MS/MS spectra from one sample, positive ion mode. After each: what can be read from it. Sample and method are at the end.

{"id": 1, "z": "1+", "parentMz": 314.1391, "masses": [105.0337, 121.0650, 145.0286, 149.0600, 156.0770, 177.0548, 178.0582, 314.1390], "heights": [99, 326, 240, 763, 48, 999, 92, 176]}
Tentative: feruloyltyramine (C18H19NO4, [M+H]+), C(=Cc1ccc(O)c(OC)c1)C(=O)NCCc1ccc(O)cc1, or a close isomer. (Benzenoids > Phenols). Elutes at 3.2 min.
Peak assignments: m/z 314.1390 precursor; m/z 177.0548 C10H9O3+; m/z 149.0600 C9H9O2+; m/z 145.0286 C9H5O2+; m/z 121.0650 C8H9O+

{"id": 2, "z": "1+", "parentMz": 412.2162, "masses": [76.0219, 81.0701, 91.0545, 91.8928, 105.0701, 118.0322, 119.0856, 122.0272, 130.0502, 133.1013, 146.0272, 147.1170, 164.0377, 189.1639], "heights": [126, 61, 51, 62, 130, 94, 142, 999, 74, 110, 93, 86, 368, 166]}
Ion C21H34NO5S+, likely [M+H]+ of C21H33NO5S; structure open. Class: Carboxylic acids and derivatives. Elutes at 4.8 min.
Peak assignments: m/z 189.1639 C14H21+; m/z 164.0377 C5H10NO3S+; m/z 147.1170 C11H15+; m/z 146.0272 C5H8NO2S+; m/z 133.1013 C10H13+; m/z 130.0502 C5H8NO3+; m/z 122.0272 C3H8NO2S+; m/z 119.0856 C9H11+; m/z 118.0322 C4H8NOS+; m/z 105.0701 C8H9+; m/z 91.0545 C7H7+; m/z 81.0701 C6H9+; m/z 76.0219 C2H6NS+
Possible structures for C21H33NO5S [M+H]+ (probability): CCCCCCCC=CC=CC=CC(CC(=O)O)SCC(NC(C)=O)C(=O)O (in silico) (0.14); CCCCCC=CC=CC=CC(CCCC(=O)O)SCC(NC(C)=O)C(=O)O (in silico) (0.03); none of these (0.83)

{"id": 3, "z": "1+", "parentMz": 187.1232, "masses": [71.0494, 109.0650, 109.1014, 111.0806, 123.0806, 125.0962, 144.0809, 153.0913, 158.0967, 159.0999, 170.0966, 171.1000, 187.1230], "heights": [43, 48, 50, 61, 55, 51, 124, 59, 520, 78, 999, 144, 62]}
Ion C12H15N2+, likely [M+H]+ of C12H14N2; structure open. Elutes at 2.3 min.
Peak assignments: m/z 187.1230 precursor; m/z 170.0966 C12H12N+ (loss of NH3); m/z 158.0967 C11H12N+ (loss of CH3N); m/z 144.0809 C10H10N+ (loss of C2H5N); m/z 109.1014 C8H13+ (loss of C4H2N2)

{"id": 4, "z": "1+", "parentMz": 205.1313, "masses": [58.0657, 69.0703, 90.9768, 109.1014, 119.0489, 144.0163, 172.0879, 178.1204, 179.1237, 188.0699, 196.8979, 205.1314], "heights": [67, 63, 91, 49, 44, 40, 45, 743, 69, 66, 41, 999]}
Ion formula C10H18N2NaO+; adduct and structure open. Elutes at 3.1 min.
Peak assignments: m/z 205.1314 precursor; m/z 178.1204 C9H17NNaO+ (loss of HCN); m/z 109.1014 C8H13+ (loss of C2H5N2NaO); m/z 69.0703 C5H9+; m/z 58.0657 C3H8N+

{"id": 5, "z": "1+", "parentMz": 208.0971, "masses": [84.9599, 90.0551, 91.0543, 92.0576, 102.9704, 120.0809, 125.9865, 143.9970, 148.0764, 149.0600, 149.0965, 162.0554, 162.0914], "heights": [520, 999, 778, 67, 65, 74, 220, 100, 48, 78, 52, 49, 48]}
Ion C11H14NO3+, likely [M+H]+ of C11H13NO3; structure open. Elutes at 2.7 min.
Peak assignments: m/z 162.0914 C10H12NO+ (loss of CH2O2); m/z 162.0554 C9H8NO2+ (loss of C2H6O); m/z 149.0965 C10H13O+ (loss of CHNO2); m/z 149.0600 C9H9O2+ (loss of C2H5NO); m/z 148.0764 C9H10NO+ (loss of C2H4O2); m/z 120.0809 C8H10N+ (loss of C3H4O3); m/z 91.0543 C7H7+; m/z 90.0551 C3H8NO2+
Possible structures for C11H13NO3 [M+H]+ (probability): phenylacetylalanine, CC(NC(=O)Cc1ccccc1)C(=O)O (0.29); none of these (0.71)

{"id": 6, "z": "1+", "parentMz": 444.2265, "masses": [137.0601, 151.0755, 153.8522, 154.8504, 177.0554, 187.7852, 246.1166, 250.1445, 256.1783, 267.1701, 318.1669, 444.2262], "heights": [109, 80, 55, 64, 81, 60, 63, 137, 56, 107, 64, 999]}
Ion C25H31N3NaO3+, likely [M+Na]+ of C25H31N3O3; structure open. This ion alone may not settle the call. Elutes at 3.0 min.
Peak assignments: m/z 444.2262 precursor; m/z 267.1701 C14H23N2O3+; m/z 256.1783 C14H23N3Na+; m/z 250.1445 C14H20NO3+; m/z 177.0554 C10H9O3+; m/z 151.0755 C9H11O2+; m/z 137.0601 C8H9O2+

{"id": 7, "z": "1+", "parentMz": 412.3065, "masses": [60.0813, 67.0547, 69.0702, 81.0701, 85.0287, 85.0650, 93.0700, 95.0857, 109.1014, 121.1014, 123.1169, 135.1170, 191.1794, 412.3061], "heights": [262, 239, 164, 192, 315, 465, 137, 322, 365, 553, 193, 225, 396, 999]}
Lipid: CAR 16:2;O (C23H41NO5, [M+H]+). Elutes at 4.4 min.
Peak assignments: m/z 412.3061 precursor; m/z 191.1794 C14H23+; m/z 135.1170 C10H15+; m/z 123.1169 C9H15+; m/z 121.1014 C9H13+; m/z 109.1014 C8H13+; m/z 95.0857 C7H11+; m/z 93.0700 C7H9+; m/z 85.0650 C5H9O+; m/z 85.0287 C4H5O2+; m/z 81.0701 C6H9+; m/z 69.0702 C5H9+; m/z 67.0547 C5H7+; m/z 60.0813 C3H10N+

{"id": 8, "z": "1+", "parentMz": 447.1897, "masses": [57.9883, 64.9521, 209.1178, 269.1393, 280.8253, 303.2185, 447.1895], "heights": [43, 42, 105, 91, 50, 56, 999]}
Ion C24H28N2NaO5+, likely [M+Na]+ of C24H28N2O5; structure open. Class: Cinnamic acids and derivatives. This ion alone may not settle the call. Elutes at 3.3 min.
Peak assignments: m/z 447.1895 precursor; m/z 269.1393 C14H21O5+; m/z 209.1178 C12H17O3+

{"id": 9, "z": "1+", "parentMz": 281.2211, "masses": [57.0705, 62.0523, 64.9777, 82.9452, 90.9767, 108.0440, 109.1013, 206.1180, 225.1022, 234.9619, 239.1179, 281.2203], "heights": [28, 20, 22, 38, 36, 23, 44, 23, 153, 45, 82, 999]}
Unknown. Elutes at 4.2 min.

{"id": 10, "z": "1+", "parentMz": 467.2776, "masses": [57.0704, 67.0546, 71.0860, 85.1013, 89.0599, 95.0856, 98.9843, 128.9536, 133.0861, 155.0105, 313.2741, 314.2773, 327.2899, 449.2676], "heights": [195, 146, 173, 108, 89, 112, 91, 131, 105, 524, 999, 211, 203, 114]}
Ion formula C22H44O8P+; adduct and structure open. Elutes at 5.3 min.
Peak assignments: m/z 449.2676 C22H42O7P+ (loss of H2O); m/z 327.2899 C20H39O3+; m/z 313.2741 C19H37O3+; m/z 155.0105 C3H8O5P+; m/z 133.0861 C6H13O3+; m/z 98.9843 H4O4P+; m/z 95.0856 C7H11+; m/z 89.0599 C4H9O2+; m/z 85.1013 C6H13+; m/z 71.0860 C5H11+; m/z 67.0546 C5H7+; m/z 57.0704 C4H9+

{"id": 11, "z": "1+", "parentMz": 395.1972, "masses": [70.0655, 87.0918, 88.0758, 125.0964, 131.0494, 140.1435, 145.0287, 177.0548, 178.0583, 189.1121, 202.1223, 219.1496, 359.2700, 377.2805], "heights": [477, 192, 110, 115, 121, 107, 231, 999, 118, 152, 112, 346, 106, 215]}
Ion C23H27N2O4+, likely [M+H]+ of C23H26N2O4; structure open. Class: Cinnamic acids and derivatives. Elutes at 3.7 min.
Peak assignments: m/z 219.1496 C13H19N2O+; m/z 202.1223 C13H16NO+; m/z 189.1121 C9H17O4+; m/z 177.0548 C10H9O3+; m/z 145.0287 C9H5O2+; m/z 140.1435 C9H18N+; m/z 131.0494 C9H7O+; m/z 125.0964 C8H13O+; m/z 88.0758 C4H10NO+; m/z 87.0918 C4H11N2+; m/z 70.0655 C4H8N+
Possible structures for C23H26N2O4 [M+H]+ (probability): COc1cc(C=CC(=O)NCCCCNC(=O)C=Cc2ccccc2)ccc1O (in silico) (0.11); COc1cc(C=CC(=O)N(CCCCN)C(=O)C=Cc2ccccc2)ccc1O (in silico) (0.06); none of these (0.83)

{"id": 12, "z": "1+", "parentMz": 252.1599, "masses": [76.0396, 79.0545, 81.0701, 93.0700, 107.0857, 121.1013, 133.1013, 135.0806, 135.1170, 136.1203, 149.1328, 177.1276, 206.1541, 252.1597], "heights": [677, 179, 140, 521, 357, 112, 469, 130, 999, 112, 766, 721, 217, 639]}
Ion formula C14H22NO3+; adduct and structure open. Class: Carboxylic acids and derivatives. Elutes at 2.9 min.
Peak assignments: m/z 252.1597 precursor; m/z 206.1541 C13H20NO+ (loss of CH2O2); m/z 177.1276 C12H17O+ (loss of C2H5NO2); m/z 149.1328 C11H17+; m/z 135.1170 C10H15+; m/z 135.0806 C9H11O+; m/z 133.1013 C10H13+; m/z 121.1013 C9H13+; m/z 107.0857 C8H11+; m/z 93.0700 C7H9+; m/z 81.0701 C6H9+; m/z 79.0545 C6H7+; m/z 76.0396 C2H6NO2+

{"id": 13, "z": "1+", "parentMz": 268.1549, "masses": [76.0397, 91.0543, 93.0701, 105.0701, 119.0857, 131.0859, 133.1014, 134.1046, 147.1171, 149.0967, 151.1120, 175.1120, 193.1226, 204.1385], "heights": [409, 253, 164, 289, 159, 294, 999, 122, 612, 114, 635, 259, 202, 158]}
Ion C14H22NO4+, likely [M+H]+ of C14H21NO4; structure open. Class: Carboxylic acids and derivatives. Elutes at 2.8 min.
Peak assignments: m/z 204.1385 C13H18NO+ (loss of CH2O2 + H2O); m/z 193.1226 C12H17O2+ (loss of C2H5NO2); m/z 175.1120 C12H15O+ (loss of C2H7NO3); m/z 151.1120 C10H15O+; m/z 149.0967 C10H13O+; m/z 147.1171 C11H15+; m/z 133.1014 C10H13+; m/z 131.0859 C10H11+; m/z 119.0857 C9H11+; m/z 105.0701 C8H9+; m/z 93.0701 C7H9+; m/z 91.0543 C7H7+; m/z 76.0397 C2H6NO2+
Possible structures for C14H21NO4 [M+H]+ (probability): CCC=CCC1C(=O)CCC1CC(=O)NCC(=O)O (in silico) (0.20); none of these (0.80)

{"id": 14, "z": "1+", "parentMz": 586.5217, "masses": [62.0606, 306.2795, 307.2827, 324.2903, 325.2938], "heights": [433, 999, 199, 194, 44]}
Ion C38H68NO3+, likely [M+H]+ of C38H67NO3; structure open. Class: Fatty Acyls. Elutes at 7.7 min.
Peak assignments: m/z 324.2903 C20H38NO2+; m/z 306.2795 C20H36NO+; m/z 62.0606 C2H8NO+
Possible structures for C38H67NO3 [M+H]+ (probability): CCCCCC=CCC=CCCCCCCCC(=O)NCCOC(=O)CCCCCCCC=CCC=CCCCCC (in silico) (0.17); CCCCCC=CCC=CCCCCCCCC(=O)N(CCO)C(=O)CCCCCCCC=CCC=CCCCCC (0.14); none of these (0.69)

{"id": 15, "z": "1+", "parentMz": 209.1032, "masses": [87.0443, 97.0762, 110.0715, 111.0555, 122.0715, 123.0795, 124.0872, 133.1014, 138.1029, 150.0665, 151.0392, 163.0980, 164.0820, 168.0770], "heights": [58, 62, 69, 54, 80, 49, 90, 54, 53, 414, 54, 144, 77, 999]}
Ion formula C9H13N4O2+; adduct and structure open. Elutes at 8.1 min.
Peak assignments: m/z 168.0770 C7H10N3O2+ (loss of C2H3N); m/z 164.0820 C8H10N3O+ (loss of CH3NO); m/z 163.0980 C8H11N4+ (loss of CH2O2); m/z 150.0665 C7H8N3O+ (loss of C2H5NO); m/z 138.1029 C7H12N3+ (loss of C2HNO2); m/z 124.0872 C6H10N3+ (loss of C3H3NO2); m/z 122.0715 C6H8N3+ (loss of C3H5NO2); m/z 111.0555 C5H7N2O+ (loss of C4H6N2O); m/z 110.0715 C5H8N3+ (loss of C4H5NO2); m/z 97.0762 C5H9N2+; m/z 87.0443 C4H7O2+

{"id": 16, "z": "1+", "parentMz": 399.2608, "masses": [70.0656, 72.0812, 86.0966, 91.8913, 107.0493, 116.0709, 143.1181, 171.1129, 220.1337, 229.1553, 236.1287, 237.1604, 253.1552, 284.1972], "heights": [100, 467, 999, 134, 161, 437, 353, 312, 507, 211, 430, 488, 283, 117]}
Ion C19H35N4O5+, likely [M+H]+ of C19H34N4O5; structure open. Elutes at 2.7 min.
Peak assignments: m/z 284.1972 C14H26N3O3+; m/z 253.1552 C13H21N2O3+; m/z 237.1604 C13H21N2O2+; m/z 236.1287 C13H18NO3+; m/z 229.1553 C11H21N2O3+; m/z 220.1337 C13H18NO2+; m/z 171.1129 C8H15N2O2+; m/z 143.1181 C7H15N2O+; m/z 116.0709 C5H10NO2+; m/z 107.0493 C7H7O+; m/z 86.0966 C5H12N+; m/z 72.0812 C4H10N+; m/z 70.0656 C4H8N+

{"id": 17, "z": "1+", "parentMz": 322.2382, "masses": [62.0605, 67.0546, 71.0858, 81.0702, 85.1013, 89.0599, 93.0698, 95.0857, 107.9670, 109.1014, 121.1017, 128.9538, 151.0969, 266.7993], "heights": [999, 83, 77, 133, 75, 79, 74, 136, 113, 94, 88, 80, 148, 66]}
Ion formula C19H32NO3+; adduct and structure open. Elutes at 5.4 min.
Peak assignments: m/z 121.1017 C9H13+; m/z 109.1014 C8H13+; m/z 95.0857 C7H11+; m/z 93.0698 C7H9+; m/z 85.1013 C6H13+; m/z 81.0702 C6H9+; m/z 71.0858 C5H11+; m/z 67.0546 C5H7+; m/z 62.0605 C2H8NO+

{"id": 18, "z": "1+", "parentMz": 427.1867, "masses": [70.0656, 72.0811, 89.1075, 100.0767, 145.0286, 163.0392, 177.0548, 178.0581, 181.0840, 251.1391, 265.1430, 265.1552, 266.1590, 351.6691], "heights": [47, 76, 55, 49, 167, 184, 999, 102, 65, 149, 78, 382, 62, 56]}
Ion C23H27N2O6+, likely [M+H]+ of C23H26N2O6; structure open. Class: Phenols. Elutes at 3.0 min.
Peak assignments: m/z 265.1552 C14H21N2O3+; m/z 265.1430 C15H21O4+; m/z 251.1391 C13H19N2O3+; m/z 177.0548 C10H9O3+; m/z 163.0392 C9H7O3+; m/z 145.0286 C9H5O2+; m/z 100.0767 C5H10NO+; m/z 89.1075 C4H13N2+; m/z 72.0811 C4H10N+; m/z 70.0656 C4H8N+
Possible structures for C23H26N2O6 [M+H]+ (probability): COc1cc(C=CC(=O)NCCCCNC(=O)C=Cc2ccc(O)c(O)c2)ccc1O (in silico) (0.20); none of these (0.80)

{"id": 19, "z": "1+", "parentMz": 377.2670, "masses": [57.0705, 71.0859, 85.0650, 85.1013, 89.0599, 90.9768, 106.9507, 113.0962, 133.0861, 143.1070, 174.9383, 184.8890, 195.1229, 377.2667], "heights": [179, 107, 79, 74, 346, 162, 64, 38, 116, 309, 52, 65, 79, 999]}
Ion formula C21H38NaO4+; adduct and structure open. This ion alone may not settle the call. Elutes at 6.1 min.
Peak assignments: m/z 377.2667 precursor; m/z 143.1070 C8H15O2+; m/z 113.0962 C7H13O+; m/z 85.1013 C6H13+; m/z 85.0650 C5H9O+; m/z 71.0859 C5H11+; m/z 57.0705 C4H9+

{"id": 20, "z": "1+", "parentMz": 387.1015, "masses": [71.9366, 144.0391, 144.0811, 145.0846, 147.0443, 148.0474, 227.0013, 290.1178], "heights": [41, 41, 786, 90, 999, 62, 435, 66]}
Ion C19H19N2O5S+, likely [M+H]+ of C19H18N2O5S; structure open. Elutes at 3.4 min.
Peak assignments: m/z 290.1178 C19H16NO2+ (loss of H3NO3S); m/z 227.0013 C9H7O5S+; m/z 147.0443 C9H7O2+; m/z 144.0811 C10H10N+
Possible structures for C19H18N2O5S [M+H]+ (probability): O=C(C=Cc1ccc(OS(=O)(=O)O)cc1)NCCc1c[nH]c2ccccc12 (in silico) (0.22); none of these (0.78)

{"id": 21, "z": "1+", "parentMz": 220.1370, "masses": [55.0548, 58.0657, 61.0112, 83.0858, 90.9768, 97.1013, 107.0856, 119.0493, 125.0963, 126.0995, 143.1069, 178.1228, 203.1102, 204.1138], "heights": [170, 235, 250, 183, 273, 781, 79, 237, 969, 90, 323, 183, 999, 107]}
Ion formula C10H22NO2S+; adduct and structure open. Class: Lactones. Elutes at 2.9 min.
Peak assignments: m/z 203.1102 C10H19O2S+ (loss of NH3); m/z 143.1069 C8H15O2+ (loss of C2H7NS); m/z 125.0963 C8H13O+ (loss of C2H9NOS); m/z 107.0856 C8H11+; m/z 97.1013 C7H13+; m/z 83.0858 C6H11+; m/z 61.0112 C2H5S+; m/z 58.0657 C3H8N+; m/z 55.0548 C4H7+

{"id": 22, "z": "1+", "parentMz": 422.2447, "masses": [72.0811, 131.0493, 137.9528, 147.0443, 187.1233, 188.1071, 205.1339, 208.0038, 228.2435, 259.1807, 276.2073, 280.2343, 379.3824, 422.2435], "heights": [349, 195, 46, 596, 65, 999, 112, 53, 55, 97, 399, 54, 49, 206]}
Ion C25H32N3O3+, likely [M+H]+ of C25H31N3O3; structure open. Elutes at 3.0 min.
Peak assignments: m/z 422.2435 precursor; m/z 276.2073 C16H26N3O+; m/z 259.1807 C16H23N2O+; m/z 205.1339 C12H17N2O+; m/z 188.1071 C12H14NO+; m/z 187.1233 C12H15N2+; m/z 147.0443 C9H7O2+; m/z 131.0493 C9H7O+; m/z 72.0811 C4H10N+

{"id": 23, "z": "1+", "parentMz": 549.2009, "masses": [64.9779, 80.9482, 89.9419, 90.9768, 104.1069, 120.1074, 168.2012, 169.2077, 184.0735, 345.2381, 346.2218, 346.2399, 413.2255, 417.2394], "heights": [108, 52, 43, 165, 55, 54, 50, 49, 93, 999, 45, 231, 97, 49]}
Unassigned. Elutes at 5.8 min.

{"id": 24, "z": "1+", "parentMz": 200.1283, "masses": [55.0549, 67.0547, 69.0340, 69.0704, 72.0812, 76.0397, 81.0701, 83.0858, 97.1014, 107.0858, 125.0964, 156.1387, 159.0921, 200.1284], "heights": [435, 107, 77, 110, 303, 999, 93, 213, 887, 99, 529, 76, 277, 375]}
Ion formula C10H18NO3+; adduct and structure open. Class: Carboxylic acids and derivatives. Elutes at 3.1 min.
Peak assignments: m/z 200.1284 precursor; m/z 156.1387 C9H18NO+ (loss of CO2); m/z 125.0964 C8H13O+ (loss of C2H5NO2); m/z 107.0858 C8H11+ (loss of C2H7NO3); m/z 97.1014 C7H13+; m/z 83.0858 C6H11+; m/z 81.0701 C6H9+; m/z 76.0397 C2H6NO2+; m/z 72.0812 C4H10N+; m/z 69.0704 C5H9+; m/z 69.0340 C4H5O+; m/z 67.0547 C5H7+; m/z 55.0549 C4H7+

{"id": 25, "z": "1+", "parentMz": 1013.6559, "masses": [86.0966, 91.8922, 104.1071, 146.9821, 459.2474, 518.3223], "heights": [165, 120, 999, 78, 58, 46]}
Ion formula C48H100N2NaO14P2+; adduct and structure open. Class: Glycerophospholipids. Elutes at 5.1 min.
Peak assignments: m/z 518.3223 C24H50NNaO7P+; m/z 146.9821 C2H5NaO4P+; m/z 104.1071 C5H14NO+; m/z 86.0966 C5H12N+

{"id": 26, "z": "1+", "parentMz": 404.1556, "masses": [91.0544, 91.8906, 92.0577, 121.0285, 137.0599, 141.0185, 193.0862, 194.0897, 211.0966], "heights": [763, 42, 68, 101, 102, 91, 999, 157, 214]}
Ion C17H26NO10+, likely [M+NH4]+ of C17H22O10; structure open. Class: Organooxygen compounds. Elutes at 2.5 min.
Peak assignments: m/z 211.0966 C11H15O4+; m/z 193.0862 C11H13O3+; m/z 141.0185 C6H5O4+; m/z 137.0599 C8H9O2+; m/z 121.0285 C7H5O2+; m/z 91.0544 C7H7+
Possible structures for C17H22O10 [M+NH4]+ (probability): O=C(Cc1ccccc1)OCC(CO)OC1OC(C(=O)O)C(O)C(O)C1O (in silico) (0.07); O=C(Cc1ccccc1)OCC(O)COC1OC(C(=O)O)C(O)C(O)C1O (in silico) (0.04); none of these (0.89)

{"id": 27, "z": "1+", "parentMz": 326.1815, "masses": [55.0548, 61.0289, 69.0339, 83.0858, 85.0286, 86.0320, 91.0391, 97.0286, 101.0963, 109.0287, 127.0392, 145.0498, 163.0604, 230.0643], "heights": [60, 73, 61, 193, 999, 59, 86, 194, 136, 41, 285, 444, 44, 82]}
Ion C13H28NO8+, likely [M+NH4]+ of C13H24O8; structure open. Class: Fatty Acyls. Elutes at 2.4 min.
Peak assignments: m/z 163.0604 C6H11O5+; m/z 145.0498 C6H9O4+; m/z 127.0392 C6H7O3+; m/z 109.0287 C6H5O2+; m/z 101.0963 C6H13O+; m/z 97.0286 C5H5O2+; m/z 91.0391 C3H7O3+; m/z 85.0286 C4H5O2+; m/z 83.0858 C6H11+; m/z 69.0339 C4H5O+; m/z 61.0289 C2H5O2+; m/z 55.0548 C4H7+

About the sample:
Species: Mus musculus
Mass spectrometer: Q Exactive
Study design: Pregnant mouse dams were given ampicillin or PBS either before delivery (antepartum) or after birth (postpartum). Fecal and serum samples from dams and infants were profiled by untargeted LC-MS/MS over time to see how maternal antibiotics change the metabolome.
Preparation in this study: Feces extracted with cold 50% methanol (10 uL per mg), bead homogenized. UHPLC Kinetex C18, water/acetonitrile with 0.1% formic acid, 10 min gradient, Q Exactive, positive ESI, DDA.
Material: feces
Method: C18 positive mode DDA Q Exactive
Data set: Maternal Infant Mouse Antibiotics
